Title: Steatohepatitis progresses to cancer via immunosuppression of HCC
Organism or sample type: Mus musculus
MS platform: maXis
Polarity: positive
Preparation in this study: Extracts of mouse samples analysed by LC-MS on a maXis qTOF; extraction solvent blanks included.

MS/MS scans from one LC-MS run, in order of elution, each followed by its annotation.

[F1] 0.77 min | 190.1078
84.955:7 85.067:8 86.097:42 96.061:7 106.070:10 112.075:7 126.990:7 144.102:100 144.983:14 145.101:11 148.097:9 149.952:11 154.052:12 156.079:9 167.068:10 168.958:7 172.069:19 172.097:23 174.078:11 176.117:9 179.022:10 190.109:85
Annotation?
Ion formula C8H16NO4+; adduct and structure open. Class: Carboxylic acids and derivatives. (p = 0.99).
Peak formulas, by exact mass: 190.109 = precursor; 174.078 = C7H12NO4+; 172.097 = C8H14NO3+; 148.097 = C6H14NO3+; 144.102 = C7H14NO2+; 86.097 = C5H12N+

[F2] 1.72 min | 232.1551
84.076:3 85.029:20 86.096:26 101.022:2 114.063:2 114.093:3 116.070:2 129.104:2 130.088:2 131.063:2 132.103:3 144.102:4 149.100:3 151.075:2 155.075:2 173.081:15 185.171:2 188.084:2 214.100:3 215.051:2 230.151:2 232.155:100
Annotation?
acylcarnitine; CAR 4:0; C11H21NO4; [M+H]+. Branching and the place of the chain on the backbone are not determined.
Peak formulas, by exact mass: 232.155 = precursor; 173.081 = C8H13O4+; 151.075 = C9H11O2+; 144.102 = C7H14NO2+; 132.103 = C6H14NO2+; 116.070 = C5H10NO2+; 86.096 = C5H12N+; 85.029 = C4H5O2+

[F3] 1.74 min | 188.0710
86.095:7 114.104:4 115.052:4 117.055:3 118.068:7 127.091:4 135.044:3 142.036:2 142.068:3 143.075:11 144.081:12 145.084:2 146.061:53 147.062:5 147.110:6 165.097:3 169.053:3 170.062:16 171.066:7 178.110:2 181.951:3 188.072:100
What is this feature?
Ion formula C11H10NO2+; adduct and structure open. (p = 1.00).
Peak formulas, by exact mass: 188.072 = precursor; 170.062 = C11H8NO+; 146.061 = C9H8NO+; 144.081 = C10H10N+; 135.044 = C8H7O2+
